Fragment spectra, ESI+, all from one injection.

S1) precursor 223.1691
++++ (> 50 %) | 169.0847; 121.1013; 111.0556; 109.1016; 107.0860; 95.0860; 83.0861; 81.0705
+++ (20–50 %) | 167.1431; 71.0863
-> Composition C14H23O2+; not identified further. Estimated probability 0.99. It comes off at 11.1 min.
Annotated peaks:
  71.0863 C5H11+ (C9H12O2 lost)
  81.0705 C6H9+ (C8H14O2 lost)
  83.0861 C6H11+ (C8H12O2 lost)
  95.0860 C7H11+ (C7H12O2 lost)
  107.0860 C8H11+ (C6H12O2 lost)
  109.1016 C8H13+ (C6H10O2 lost)
  121.1013 C9H13+ (C5H10O2 lost)
  167.1431 C11H19O+ (C3H4O lost)

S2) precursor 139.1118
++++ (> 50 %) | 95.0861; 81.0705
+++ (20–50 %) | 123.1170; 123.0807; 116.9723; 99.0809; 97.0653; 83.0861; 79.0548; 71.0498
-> Composition C9H15O+; not identified further. Estimated probability 0.99. It comes off at 11.4 min.
Annotated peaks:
  71.0498 C4H7O+ (C5H8 lost)
  79.0548 C6H7+ (C3H8O lost)
  81.0705 C6H9+ (C3H6O lost)
  83.0861 C6H11+ (C3H4O lost)
  95.0861 C7H11+ (C2H4O lost)
  97.0653 C6H9O+ (C3H6 lost)
  99.0809 C6H11O+ (C3H4 lost)
  123.0807 C8H11O+ (CH4 lost)

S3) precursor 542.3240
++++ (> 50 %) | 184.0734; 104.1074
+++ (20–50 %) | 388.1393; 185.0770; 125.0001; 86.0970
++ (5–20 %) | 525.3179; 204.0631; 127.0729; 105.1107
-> lysophosphatidylcholine; LPC 20:5; C28H48NO7P; [M+H]+. Double-bond position and branching are not determined. It comes off at 11.5 min.
Annotated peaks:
  86.0970 C5H12N+
  104.1074 C5H14NO+
  125.0001 C2H6O4P+
  184.0734 C5H15NO4P+
  204.0631 C4H15NO6P+

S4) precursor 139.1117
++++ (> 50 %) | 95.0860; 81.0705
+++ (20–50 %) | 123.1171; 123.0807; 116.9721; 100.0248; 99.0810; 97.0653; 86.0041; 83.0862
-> Composition C9H15O+; not identified further. Estimated probability 0.99. It comes off at 10.5 min.
Annotated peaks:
  81.0705 C6H9+ (C3H6O lost)
  83.0862 C6H11+ (C3H4O lost)
  95.0860 C7H11+ (C2H4O lost)
  97.0653 C6H9O+ (C3H6 lost)
  99.0810 C6H11O+ (C3H4 lost)
  123.0807 C8H11O+ (CH4 lost)

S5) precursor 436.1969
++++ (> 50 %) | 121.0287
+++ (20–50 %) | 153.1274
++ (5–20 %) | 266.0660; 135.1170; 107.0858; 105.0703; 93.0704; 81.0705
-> Composition C22H30NO8+; not identified further. Estimated probability 0.95. It comes off at 10.4 min.
Annotated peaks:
  81.0705 C6H9+
  93.0704 C7H9+
  105.0703 C8H9+
  107.0858 C8H11+
  121.0287 C7H5O2+
  135.1170 C10H15+
  153.1274 C10H17O+
  266.0660 C12H12NO6+ (C10H18O2 lost)

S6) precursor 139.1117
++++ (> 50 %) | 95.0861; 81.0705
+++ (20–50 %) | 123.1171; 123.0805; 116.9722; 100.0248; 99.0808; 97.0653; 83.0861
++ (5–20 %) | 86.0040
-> Composition C9H15O+; not identified further. Estimated probability 0.99. It comes off at 10.9 min.
Annotated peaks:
  81.0705 C6H9+ (C3H6O lost)
  83.0861 C6H11+ (C3H4O lost)
  95.0861 C7H11+ (C2H4O lost)
  97.0653 C6H9O+ (C3H6 lost)
  99.0808 C6H11O+ (C3H4 lost)
  123.0805 C8H11O+ (CH4 lost)

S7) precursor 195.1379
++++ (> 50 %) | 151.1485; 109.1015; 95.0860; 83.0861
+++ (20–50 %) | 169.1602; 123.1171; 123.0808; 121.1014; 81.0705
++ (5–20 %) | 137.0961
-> Composition C12H19O2+; not identified further. Estimated probability 1.00. It comes off at 10.6 min.
Annotated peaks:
  81.0705 C6H9+ (C6H10O2 lost)
  83.0861 C6H11+ (C6H8O2 lost)
  95.0860 C7H11+ (C5H8O2 lost)
  109.1015 C8H13+ (C4H6O2 lost)
  121.1014 C9H13+ (C3H6O2 lost)
  123.0808 C8H11O+ (C4H8O lost)
  123.1171 C9H15+ (C3H4O2 lost)
  137.0961 C9H13O+ (C3H6O lost)
  151.1485 C11H19+ (CO2 lost)

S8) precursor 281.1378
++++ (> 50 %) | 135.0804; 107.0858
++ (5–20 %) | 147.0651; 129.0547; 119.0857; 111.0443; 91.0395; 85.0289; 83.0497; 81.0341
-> Composition C15H21O5+; not identified further. Estimated probability 0.99. It comes off at 11.2 min.
Annotated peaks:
  81.0341 C5H5O+
  83.0497 C5H7O+ (C10H14O4 lost)
  85.0289 C4H5O2+ (C11H16O3 lost)
  91.0395 C3H7O3+ (C12H14O2 lost)
  107.0858 C8H11+ (C7H10O5 lost)
  111.0443 C6H7O2+ (C9H14O3 lost)
  119.0857 C9H11+ (C6H10O5 lost)
  129.0547 C6H9O3+ (C9H12O2 lost)
  135.0804 C9H11O+ (C6H10O4 lost)
  147.0651 C6H11O4+ (C9H10O lost)
Chance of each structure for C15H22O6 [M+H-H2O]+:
  Cc1ccc(C2OC(CO)C(O)C(C(O)CO)O2)cc1C: 0.09
  Cc1ccc(C2OCC(O)C(C(O)C(O)CO)O2)c(C)c1: 0.05
  not listed: 0.86

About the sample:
Species named by the depositors: Streptomyces
Acquired on: Q Exactive
Extract: methanol
Project: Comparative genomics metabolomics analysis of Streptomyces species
